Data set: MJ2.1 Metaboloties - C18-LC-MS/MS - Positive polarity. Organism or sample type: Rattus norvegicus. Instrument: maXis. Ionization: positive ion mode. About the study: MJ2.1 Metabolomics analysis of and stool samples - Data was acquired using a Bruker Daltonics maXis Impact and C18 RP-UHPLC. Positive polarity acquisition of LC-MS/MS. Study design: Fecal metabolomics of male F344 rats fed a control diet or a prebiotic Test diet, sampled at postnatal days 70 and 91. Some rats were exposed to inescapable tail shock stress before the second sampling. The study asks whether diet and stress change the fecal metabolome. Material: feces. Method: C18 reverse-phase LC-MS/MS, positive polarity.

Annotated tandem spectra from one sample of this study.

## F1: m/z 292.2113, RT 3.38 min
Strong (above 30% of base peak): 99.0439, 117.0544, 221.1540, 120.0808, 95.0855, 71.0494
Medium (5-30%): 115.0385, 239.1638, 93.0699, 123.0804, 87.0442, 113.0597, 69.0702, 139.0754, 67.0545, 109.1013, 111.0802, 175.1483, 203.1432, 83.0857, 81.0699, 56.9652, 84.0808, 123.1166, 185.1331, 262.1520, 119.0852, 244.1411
The ion is C14H30NO5+.
Fragment ions: m/z 239.1638 C14H23O3+ (loss of 2 H2O + NH3); m/z 221.1540 C14H21O2+ (loss of H9NO3); m/z 203.1432 C14H19O+ (loss of H11NO4); m/z 175.1483 C13H19+; m/z 139.0754 C8H11O2+; m/z 123.1166 C9H15+; m/z 123.0804 C8H11O+; m/z 119.0852 C9H11+; m/z 117.0544 C5H9O3+; m/z 115.0385 C5H7O3+; m/z 113.0597 C6H9O2+; m/z 111.0802 C7H11O+; m/z 109.1013 C8H13+; m/z 99.0439 C5H7O2+; m/z 95.0855 C7H11+; m/z 93.0699 C7H9+; m/z 87.0442 C4H7O2+; m/z 83.0857 C6H11+; m/z 81.0699 C6H9+; m/z 71.0494 C4H7O+; m/z 69.0702 C5H9+; m/z 67.0545 C5H7+

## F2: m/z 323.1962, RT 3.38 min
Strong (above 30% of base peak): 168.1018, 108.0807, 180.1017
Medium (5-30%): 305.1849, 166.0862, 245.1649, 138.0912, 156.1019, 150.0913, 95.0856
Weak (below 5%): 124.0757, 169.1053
Best ion formula, uncertain: C17H27N2O4+.
Fragment ions: m/z 305.1849 C17H25N2O3+ (loss of H2O); m/z 245.1649 C15H21N2O+ (loss of C2H6O3); m/z 180.1017 C10H14NO2+; m/z 168.1018 C9H14NO2+; m/z 166.0862 C9H12NO2+; m/z 156.1019 C8H14NO2+; m/z 150.0913 C9H12NO+; m/z 138.0912 C8H12NO+; m/z 124.0757 C7H10NO+; m/z 108.0807 C7H10N+; m/z 95.0856 C7H11+

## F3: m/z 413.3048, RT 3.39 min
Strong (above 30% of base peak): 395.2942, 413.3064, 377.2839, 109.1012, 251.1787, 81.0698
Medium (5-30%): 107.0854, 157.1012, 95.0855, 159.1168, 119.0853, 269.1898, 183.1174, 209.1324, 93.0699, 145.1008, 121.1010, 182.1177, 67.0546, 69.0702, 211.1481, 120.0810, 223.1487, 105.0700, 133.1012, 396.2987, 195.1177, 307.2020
Precursor ion composition C27H41O3+; no structure assigned.
Fragment ions: m/z 413.3064 precursor; m/z 395.2942 C27H39O2+ (loss of H2O); m/z 377.2839 C27H37O+ (loss of 2 H2O); m/z 269.1898 C19H25O+; m/z 251.1787 C19H23+; m/z 223.1487 C17H19+; m/z 211.1481 C16H19+; m/z 209.1324 C16H17+; m/z 195.1177 C15H15+; m/z 183.1174 C14H15+; m/z 159.1168 C12H15+; m/z 157.1012 C12H13+; m/z 145.1008 C11H13+; m/z 133.1012 C10H13+; m/z 121.1010 C9H13+; m/z 119.0853 C9H11+; m/z 109.1012 C8H13+; m/z 107.0854 C8H11+; m/z 105.0700 C8H9+; m/z 95.0855 C7H11+; m/z 93.0699 C7H9+; m/z 81.0698 C6H9+; m/z 69.0702 C5H9+; m/z 67.0546 C5H7+

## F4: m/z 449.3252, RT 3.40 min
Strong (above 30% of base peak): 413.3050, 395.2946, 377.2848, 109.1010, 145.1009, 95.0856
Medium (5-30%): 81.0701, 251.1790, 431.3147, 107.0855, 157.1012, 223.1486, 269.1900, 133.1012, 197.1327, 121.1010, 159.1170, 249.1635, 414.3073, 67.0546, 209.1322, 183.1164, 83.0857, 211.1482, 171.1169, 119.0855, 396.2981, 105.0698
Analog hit: Latimerol | CC(CCCC(CO)CO)C1CCC2C3C(O)CC4CC(O)CCC4(C)C3CC(O)C12C | [M+H]+ | delta -4.0313 | -H4. Formula C27H44O5, [M+H]+. The link is tentative.
Fragment ions: m/z 413.3050 C27H41O3+ (loss of 2 H2O); m/z 395.2946 C27H39O2+ (loss of 3 H2O); m/z 377.2848 C27H37O+ (loss of H8O4); m/z 223.1486 C17H19+; m/z 211.1482 C16H19+; m/z 209.1322 C16H17+; m/z 197.1327 C15H17+; m/z 183.1164 C14H15+; m/z 171.1169 C13H15+; m/z 159.1170 C12H15+; m/z 157.1012 C12H13+; m/z 145.1009 C11H13+; m/z 133.1012 C10H13+; m/z 121.1010 C9H13+; m/z 119.0855 C9H11+; m/z 109.1010 C8H13+; m/z 107.0855 C8H11+; m/z 105.0698 C8H9+; m/z 95.0856 C7H11+

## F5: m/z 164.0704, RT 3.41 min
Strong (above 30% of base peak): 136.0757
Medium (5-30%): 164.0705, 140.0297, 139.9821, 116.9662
The ion is C9H10NO2+. Another ion of the same compound would help confirm this.
Fragment ions: m/z 164.0705 precursor; m/z 136.0757 C8H10NO+ (loss of CO)

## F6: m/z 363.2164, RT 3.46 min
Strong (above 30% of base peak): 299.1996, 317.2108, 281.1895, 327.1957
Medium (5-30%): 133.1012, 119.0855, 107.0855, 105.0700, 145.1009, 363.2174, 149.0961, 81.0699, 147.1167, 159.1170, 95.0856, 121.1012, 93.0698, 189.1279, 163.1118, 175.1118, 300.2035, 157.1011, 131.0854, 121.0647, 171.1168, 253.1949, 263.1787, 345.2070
Ion C21H31O5+, likely [M+H]+ of C21H30O5; structure open.
Fragment ions: m/z 363.2174 precursor; m/z 345.2070 C21H29O4+ (loss of H2O); m/z 327.1957 C21H27O3+ (loss of 2 H2O); m/z 317.2108 C20H29O3+ (loss of CH2O2); m/z 299.1996 C20H27O2+ (loss of CH2O2 + H2O); m/z 281.1895 C20H25O+ (loss of CH6O4); m/z 263.1787 C20H23+; m/z 253.1949 C19H25+; m/z 189.1279 C13H17O+; m/z 175.1118 C12H15O+; m/z 171.1168 C13H15+; m/z 163.1118 C11H15O+; m/z 159.1170 C12H15+; m/z 157.1011 C12H13+; m/z 149.0961 C10H13O+; m/z 147.1167 C11H15+; m/z 145.1009 C11H13+; m/z 133.1012 C10H13+; m/z 131.0854 C10H11+; m/z 121.1012 C9H13+; m/z 121.0647 C8H9O+; m/z 119.0855 C9H11+; m/z 107.0855 C8H11+; m/z 105.0700 C8H9+; m/z 95.0856 C7H11+; m/z 93.0698 C7H9+; m/z 81.0699 C6H9+

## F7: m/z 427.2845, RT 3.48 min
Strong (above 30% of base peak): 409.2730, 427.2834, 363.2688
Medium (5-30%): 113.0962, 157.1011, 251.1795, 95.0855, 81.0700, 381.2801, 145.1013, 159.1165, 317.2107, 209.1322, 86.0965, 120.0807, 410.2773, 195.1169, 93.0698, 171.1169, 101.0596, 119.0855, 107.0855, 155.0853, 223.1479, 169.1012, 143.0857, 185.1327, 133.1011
Precursor ion composition C27H39O4+; no structure assigned.
Fragment ions: m/z 427.2834 precursor; m/z 409.2730 C27H37O3+ (loss of H2O); m/z 381.2801 C26H37O2+ (loss of CH2O2); m/z 363.2688 C26H35O+ (loss of CH2O2 + H2O); m/z 317.2107 C20H29O3+; m/z 251.1795 C19H23+; m/z 223.1479 C17H19+; m/z 209.1322 C16H17+; m/z 195.1169 C15H15+; m/z 185.1327 C14H17+; m/z 171.1169 C13H15+; m/z 169.1012 C13H13+; m/z 159.1165 C12H15+; m/z 157.1011 C12H13+; m/z 155.0853 C12H11+; m/z 145.1013 C11H13+; m/z 143.0857 C11H11+; m/z 133.1011 C10H13+; m/z 119.0855 C9H11+; m/z 113.0962 C7H13O+; m/z 107.0855 C8H11+; m/z 101.0596 C5H9O2+; m/z 95.0855 C7H11+; m/z 93.0698 C7H9+; m/z 81.0700 C6H9+

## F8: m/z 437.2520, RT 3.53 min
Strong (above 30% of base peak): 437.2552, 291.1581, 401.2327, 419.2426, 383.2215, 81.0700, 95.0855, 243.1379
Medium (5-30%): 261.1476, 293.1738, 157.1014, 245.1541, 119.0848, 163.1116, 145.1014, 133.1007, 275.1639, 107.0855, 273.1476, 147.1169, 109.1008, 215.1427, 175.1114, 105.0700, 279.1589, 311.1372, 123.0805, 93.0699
Ion C24H37O7+; neutral C24H36O7, RDBE 7; structure open.
Fragment ions: m/z 437.2552 precursor; m/z 419.2426 C24H35O6+ (loss of H2O); m/z 401.2327 C24H33O5+ (loss of 2 H2O); m/z 383.2215 C24H31O4+ (loss of 3 H2O); m/z 293.1738 C17H25O4+; m/z 291.1581 C17H23O4+; m/z 279.1589 C16H23O4+; m/z 275.1639 C17H23O3+; m/z 273.1476 C17H21O3+; m/z 261.1476 C16H21O3+; m/z 245.1541 C16H21O2+; m/z 243.1379 C16H19O2+; m/z 215.1427 C15H19O+; m/z 175.1114 C12H15O+; m/z 163.1116 C11H15O+; m/z 157.1014 C12H13+; m/z 147.1169 C11H15+; m/z 145.1014 C11H13+; m/z 133.1007 C10H13+; m/z 123.0805 C8H11O+; m/z 119.0848 C9H11+; m/z 109.1008 C8H13+; m/z 107.0855 C8H11+; m/z 105.0700 C8H9+; m/z 95.0855 C7H11+; m/z 93.0699 C7H9+; m/z 81.0700 C6H9+

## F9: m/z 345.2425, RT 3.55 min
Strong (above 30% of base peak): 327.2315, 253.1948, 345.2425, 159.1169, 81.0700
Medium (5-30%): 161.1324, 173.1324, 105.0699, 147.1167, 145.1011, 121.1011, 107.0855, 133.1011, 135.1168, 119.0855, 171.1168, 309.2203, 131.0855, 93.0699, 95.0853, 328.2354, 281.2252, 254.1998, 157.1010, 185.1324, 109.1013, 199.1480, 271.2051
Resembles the [M+H]+ spectrum of pregnenolone (CC(=O)C1CCC2C3CC=C4CC(O)CCC4(C)C3CCC12C, m/z 317.2475); the precursor differs by +CO. Likely C22H32O3, observed as [M+H]+. The formula is firmer than the structure.
Fragment ions: m/z 345.2425 precursor; m/z 327.2315 C22H31O2+ (loss of H2O); m/z 309.2203 C22H29O+ (loss of 2 H2O); m/z 281.2252 C21H29+ (loss of CH2O2 + H2O); m/z 199.1480 C15H19+; m/z 185.1324 C14H17+; m/z 173.1324 C13H17+; m/z 171.1168 C13H15+; m/z 161.1324 C12H17+; m/z 159.1169 C12H15+; m/z 157.1010 C12H13+; m/z 147.1167 C11H15+; m/z 145.1011 C11H13+; m/z 135.1168 C10H15+; m/z 133.1011 C10H13+; m/z 131.0855 C10H11+; m/z 121.1011 C9H13+; m/z 119.0855 C9H11+; m/z 109.1013 C8H13+; m/z 107.0855 C8H11+; m/z 105.0699 C8H9+; m/z 95.0853 C7H11+; m/z 93.0699 C7H9+; m/z 81.0700 C6H9+

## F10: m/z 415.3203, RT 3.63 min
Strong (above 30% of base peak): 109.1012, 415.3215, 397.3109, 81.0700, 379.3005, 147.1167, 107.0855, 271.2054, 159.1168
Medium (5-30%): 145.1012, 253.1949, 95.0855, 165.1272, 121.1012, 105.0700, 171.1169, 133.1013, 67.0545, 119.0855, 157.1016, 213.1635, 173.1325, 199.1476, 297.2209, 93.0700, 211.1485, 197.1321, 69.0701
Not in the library, but it fragments like Solasodine (CC1CCC2(NC1)OC1CC3C4CC=C5CC(O)CCC5(C)C4CCC3(C)C1C2C) offset by +0.9840 = +O -HN. Likely C27H42O3, observed as [M+H]+. The formula is firmer than the structure.
Fragment ions: m/z 415.3215 precursor; m/z 397.3109 C27H41O2+ (loss of H2O); m/z 271.2054 C19H27O+; m/z 253.1949 C19H25+; m/z 213.1635 C16H21+; m/z 211.1485 C16H19+; m/z 197.1321 C15H17+; m/z 173.1325 C13H17+; m/z 171.1169 C13H15+; m/z 165.1272 C11H17O+; m/z 159.1168 C12H15+; m/z 157.1016 C12H13+; m/z 147.1167 C11H15+; m/z 145.1012 C11H13+; m/z 133.1013 C10H13+; m/z 121.1012 C9H13+; m/z 119.0855 C9H11+; m/z 109.1012 C8H13+; m/z 107.0855 C8H11+; m/z 105.0700 C8H9+; m/z 95.0855 C7H11+; m/z 93.0700 C7H9+; m/z 81.0700 C6H9+; m/z 67.0545 C5H7+

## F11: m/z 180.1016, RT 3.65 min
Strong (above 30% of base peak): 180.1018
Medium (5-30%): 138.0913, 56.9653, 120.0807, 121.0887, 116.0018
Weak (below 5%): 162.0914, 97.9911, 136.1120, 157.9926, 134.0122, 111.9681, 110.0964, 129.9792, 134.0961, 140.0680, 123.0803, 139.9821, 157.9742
The ion is C10H14NO2+.
Fragment ions: m/z 180.1018 precursor; m/z 162.0914 C10H12NO+ (loss of H2O); m/z 138.0913 C8H12NO+ (loss of C2H2O); m/z 136.1120 C9H14N+ (loss of CO2); m/z 134.0961 C9H12N+ (loss of CH2O2); m/z 123.0803 C8H11O+ (loss of C2H3NO); m/z 121.0887 C8H11N+•; m/z 120.0807 C8H10N+ (loss of C2H4O2); m/z 110.0964 C7H12N+ (loss of C3H2O2)

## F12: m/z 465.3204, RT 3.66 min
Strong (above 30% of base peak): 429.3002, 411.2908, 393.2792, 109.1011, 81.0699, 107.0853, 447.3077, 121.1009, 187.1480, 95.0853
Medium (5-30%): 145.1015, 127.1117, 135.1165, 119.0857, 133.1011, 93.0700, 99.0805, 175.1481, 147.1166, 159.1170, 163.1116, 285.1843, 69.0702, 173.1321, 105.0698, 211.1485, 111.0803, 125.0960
Ion C27H45O6+, likely [M+H]+ of C27H44O6; structure open.
Fragment ions: m/z 429.3002 C27H41O4+ (loss of 2 H2O); m/z 411.2908 C27H39O3+ (loss of 3 H2O); m/z 393.2792 C27H37O2+ (loss of H8O4); m/z 211.1485 C16H19+; m/z 187.1480 C14H19+; m/z 175.1481 C13H19+; m/z 173.1321 C13H17+; m/z 163.1116 C11H15O+; m/z 159.1170 C12H15+; m/z 147.1166 C11H15+; m/z 145.1015 C11H13+; m/z 135.1165 C10H15+; m/z 133.1011 C10H13+; m/z 127.1117 C8H15O+; m/z 125.0960 C8H13O+; m/z 121.1009 C9H13+; m/z 119.0857 C9H11+; m/z 111.0803 C7H11O+; m/z 109.1011 C8H13+; m/z 107.0853 C8H11+; m/z 105.0698 C8H9+; m/z 99.0805 C6H11O+; m/z 95.0853 C7H11+; m/z 93.0700 C7H9+; m/z 81.0699 C6H9+; m/z 69.0702 C5H9+
Candidates for C27H44O6 [M+H]+, with the chance of each: Ecdysone, CC(C(O)CCC(C)(C)O)C1CCC2(O)C3=CC(=O)C4CC(O)C(O)CC4(C)C3CCC12C, p=0.11; 2-Deoxy-20-hydroxyecdysone, CC(C)(O)CCC(O)C(C)(O)C1CCC2(O)C3=CC(=O)C4CC(O)CCC4(C)C3CCC12C, p=0.04; none of these, p=0.85

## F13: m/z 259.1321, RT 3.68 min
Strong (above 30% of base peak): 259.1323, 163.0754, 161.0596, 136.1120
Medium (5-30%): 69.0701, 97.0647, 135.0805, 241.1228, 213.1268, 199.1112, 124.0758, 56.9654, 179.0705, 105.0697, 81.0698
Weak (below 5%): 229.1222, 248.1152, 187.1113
The ion is C16H19O3+.
Fragment ions: m/z 259.1323 precursor; m/z 241.1228 C16H17O2+ (loss of H2O); m/z 229.1222 C15H17O2+ (loss of CH2O); m/z 213.1268 C15H17O+ (loss of CH2O2); m/z 199.1112 C14H15O+ (loss of C2H4O2); m/z 187.1113 C13H15O+ (loss of C3H4O2); m/z 179.0705 C10H11O3+ (loss of C6H8); m/z 163.0754 C10H11O2+ (loss of C6H8O); m/z 161.0596 C10H9O2+ (loss of C6H10O); m/z 135.0805 C9H11O+; m/z 105.0697 C8H9+; m/z 97.0647 C6H9O+; m/z 81.0698 C6H9+; m/z 69.0701 C5H9+

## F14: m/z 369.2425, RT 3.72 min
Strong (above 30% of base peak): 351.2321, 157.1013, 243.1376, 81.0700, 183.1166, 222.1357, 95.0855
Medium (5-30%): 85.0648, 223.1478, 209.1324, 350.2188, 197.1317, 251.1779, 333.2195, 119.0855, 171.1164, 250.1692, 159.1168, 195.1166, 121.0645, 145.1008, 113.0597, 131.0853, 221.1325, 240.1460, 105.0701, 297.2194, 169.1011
The ion is C24H33O3+.
Fragment ions: m/z 351.2321 C24H31O2+ (loss of H2O); m/z 243.1376 C16H19O2+; m/z 223.1478 C17H19+; m/z 221.1325 C17H17+; m/z 209.1324 C16H17+; m/z 197.1317 C15H17+; m/z 195.1166 C15H15+; m/z 183.1166 C14H15+; m/z 171.1164 C13H15+; m/z 169.1011 C13H13+; m/z 159.1168 C12H15+; m/z 157.1013 C12H13+; m/z 145.1008 C11H13+; m/z 131.0853 C10H11+; m/z 121.0645 C8H9O+; m/z 119.0855 C9H11+; m/z 113.0597 C6H9O2+; m/z 105.0701 C8H9+; m/z 95.0855 C7H11+; m/z 85.0648 C5H9O+; m/z 81.0700 C6H9+

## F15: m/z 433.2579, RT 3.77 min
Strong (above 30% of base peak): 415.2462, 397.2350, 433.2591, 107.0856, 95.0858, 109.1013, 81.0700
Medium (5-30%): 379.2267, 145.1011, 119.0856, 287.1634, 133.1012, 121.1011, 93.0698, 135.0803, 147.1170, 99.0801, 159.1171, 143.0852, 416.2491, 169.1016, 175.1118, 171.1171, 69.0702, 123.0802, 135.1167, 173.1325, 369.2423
The ion is C25H37O6+.
Fragment ions: m/z 433.2591 precursor; m/z 415.2462 C25H35O5+ (loss of H2O); m/z 379.2267 C25H31O3+ (loss of 3 H2O); m/z 369.2423 C24H33O3+ (loss of CH2O2 + H2O); m/z 287.1634 C18H23O3+; m/z 175.1118 C12H15O+; m/z 173.1325 C13H17+; m/z 171.1171 C13H15+; m/z 169.1016 C13H13+; m/z 159.1171 C12H15+; m/z 147.1170 C11H15+; m/z 145.1011 C11H13+; m/z 143.0852 C11H11+; m/z 135.1167 C10H15+; m/z 135.0803 C9H11O+; m/z 133.1012 C10H13+; m/z 123.0802 C8H11O+; m/z 121.1011 C9H13+; m/z 119.0856 C9H11+; m/z 109.1013 C8H13+; m/z 107.0856 C8H11+; m/z 99.0801 C6H11O+; m/z 95.0858 C7H11+; m/z 93.0698 C7H9+; m/z 81.0700 C6H9+; m/z 69.0702 C5H9+

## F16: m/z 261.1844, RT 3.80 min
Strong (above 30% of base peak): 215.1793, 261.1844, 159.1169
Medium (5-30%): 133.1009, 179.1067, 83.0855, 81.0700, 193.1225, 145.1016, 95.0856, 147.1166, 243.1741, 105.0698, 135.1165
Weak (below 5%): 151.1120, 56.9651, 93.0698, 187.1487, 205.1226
Ion C17H25O2+, likely [M+H]+ of C17H24O2; structure open.
Fragment ions: m/z 261.1844 precursor; m/z 243.1741 C17H23O+ (loss of H2O); m/z 215.1793 C16H23+ (loss of CH2O2); m/z 205.1226 C13H17O2+ (loss of C4H8); m/z 193.1225 C12H17O2+ (loss of C5H8); m/z 187.1487 C14H19+ (loss of C3H6O2); m/z 179.1067 C11H15O2+ (loss of C6H10); m/z 159.1169 C12H15+; m/z 151.1120 C10H15O+; m/z 147.1166 C11H15+; m/z 145.1016 C11H13+; m/z 135.1165 C10H15+; m/z 133.1009 C10H13+; m/z 105.0698 C8H9+; m/z 95.0856 C7H11+; m/z 93.0698 C7H9+; m/z 83.0855 C6H11+; m/z 81.0700 C6H9+

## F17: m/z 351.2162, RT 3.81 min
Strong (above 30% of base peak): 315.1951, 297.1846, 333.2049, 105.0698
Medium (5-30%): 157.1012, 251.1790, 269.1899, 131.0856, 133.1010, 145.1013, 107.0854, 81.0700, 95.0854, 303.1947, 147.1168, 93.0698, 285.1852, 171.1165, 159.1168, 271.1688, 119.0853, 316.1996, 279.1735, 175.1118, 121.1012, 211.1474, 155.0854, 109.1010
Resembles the [M+H]+ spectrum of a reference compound (CC(CCC(=O)O)C1CCC2C3C(=O)C(O)C4CC(O)CCC4(C)C3CCC12C, m/z 407.2792); the precursor differs by -C4H8. Formula C20H30O5, [M+H]+. The formula is firmer than the structure.
Fragment ions: m/z 333.2049 C20H29O4+ (loss of H2O); m/z 315.1951 C20H27O3+ (loss of 2 H2O); m/z 297.1846 C20H25O2+ (loss of 3 H2O); m/z 279.1735 C20H23O+ (loss of H8O4); m/z 269.1899 C19H25O+ (loss of CH6O4); m/z 251.1790 C19H23+; m/z 175.1118 C12H15O+; m/z 171.1165 C13H15+; m/z 159.1168 C12H15+; m/z 157.1012 C12H13+; m/z 155.0854 C12H11+; m/z 147.1168 C11H15+; m/z 145.1013 C11H13+; m/z 133.1010 C10H13+; m/z 131.0856 C10H11+; m/z 121.1012 C9H13+; m/z 119.0853 C9H11+; m/z 109.1010 C8H13+; m/z 107.0854 C8H11+; m/z 105.0698 C8H9+; m/z 95.0854 C7H11+; m/z 93.0698 C7H9+; m/z 81.0700 C6H9+

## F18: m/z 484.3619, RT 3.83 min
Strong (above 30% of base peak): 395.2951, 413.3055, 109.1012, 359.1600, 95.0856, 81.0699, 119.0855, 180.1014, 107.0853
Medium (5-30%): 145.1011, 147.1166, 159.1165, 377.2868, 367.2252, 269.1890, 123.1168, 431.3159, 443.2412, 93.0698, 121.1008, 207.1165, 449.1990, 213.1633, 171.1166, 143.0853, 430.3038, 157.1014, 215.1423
The ion is C27H50NO6+. Likely class: Steroids and steroid derivatives.
Fragment ions: m/z 431.3159 C27H43O4+ (loss of 2 H2O + NH3); m/z 413.3055 C27H41O3+ (loss of H9NO3); m/z 395.2951 C27H39O2+ (loss of H11NO4); m/z 215.1423 C15H19O+; m/z 213.1633 C16H21+; m/z 207.1165 C16H15+; m/z 180.1014 C10H14NO2+; m/z 171.1166 C13H15+; m/z 159.1165 C12H15+; m/z 157.1014 C12H13+; m/z 147.1166 C11H15+; m/z 145.1011 C11H13+; m/z 143.0853 C11H11+; m/z 123.1168 C9H15+; m/z 121.1008 C9H13+; m/z 119.0855 C9H11+; m/z 109.1012 C8H13+; m/z 107.0853 C8H11+; m/z 95.0856 C7H11+; m/z 93.0698 C7H9+; m/z 81.0699 C6H9+

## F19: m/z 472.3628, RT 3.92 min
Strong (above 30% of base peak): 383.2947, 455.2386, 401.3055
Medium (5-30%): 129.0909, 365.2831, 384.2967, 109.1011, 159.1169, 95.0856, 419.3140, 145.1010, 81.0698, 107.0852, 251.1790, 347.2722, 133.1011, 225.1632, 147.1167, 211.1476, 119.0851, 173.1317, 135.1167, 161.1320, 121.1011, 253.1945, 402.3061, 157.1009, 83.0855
Ion C26H50NO6+, likely [M+NH4]+ of C26H46O6; structure open. Likely class: Steroids and steroid derivatives.
Fragment ions: m/z 419.3140 C26H43O4+ (loss of 2 H2O + NH3); m/z 401.3055 C26H41O3+ (loss of H9NO3); m/z 383.2947 C26H39O2+ (loss of H11NO4); m/z 253.1945 C19H25+; m/z 251.1790 C19H23+; m/z 225.1632 C17H21+; m/z 211.1476 C16H19+; m/z 173.1317 C13H17+; m/z 161.1320 C12H17+; m/z 159.1169 C12H15+; m/z 157.1009 C12H13+; m/z 147.1167 C11H15+; m/z 145.1010 C11H13+; m/z 135.1167 C10H15+; m/z 133.1011 C10H13+; m/z 129.0909 C7H13O2+; m/z 121.1011 C9H13+; m/z 119.0851 C9H11+; m/z 109.1011 C8H13+; m/z 107.0852 C8H11+; m/z 95.0856 C7H11+; m/z 83.0855 C6H11+; m/z 81.0698 C6H9+

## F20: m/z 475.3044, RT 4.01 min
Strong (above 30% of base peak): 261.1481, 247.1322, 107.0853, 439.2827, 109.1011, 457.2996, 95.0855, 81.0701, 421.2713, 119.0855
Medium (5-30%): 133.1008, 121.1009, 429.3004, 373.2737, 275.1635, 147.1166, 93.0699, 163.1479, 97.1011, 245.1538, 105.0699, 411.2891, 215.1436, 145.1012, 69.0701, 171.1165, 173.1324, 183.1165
The ion is C28H43O6+.
Fragment ions: m/z 439.2827 C28H39O4+ (loss of 2 H2O); m/z 429.3004 C27H41O4+ (loss of CH2O2); m/z 411.2891 C27H39O3+ (loss of CH2O2 + H2O); m/z 373.2737 C24H37O3+; m/z 275.1635 C17H23O3+; m/z 261.1481 C16H21O3+; m/z 247.1322 C15H19O3+; m/z 245.1538 C16H21O2+; m/z 215.1436 C15H19O+; m/z 183.1165 C14H15+; m/z 173.1324 C13H17+; m/z 171.1165 C13H15+; m/z 163.1479 C12H19+; m/z 147.1166 C11H15+; m/z 145.1012 C11H13+; m/z 133.1008 C10H13+; m/z 121.1009 C9H13+; m/z 119.0855 C9H11+; m/z 109.1011 C8H13+; m/z 107.0853 C8H11+; m/z 105.0699 C8H9+; m/z 97.1011 C7H13+; m/z 95.0855 C7H11+; m/z 93.0699 C7H9+; m/z 81.0701 C6H9+; m/z 69.0701 C5H9+
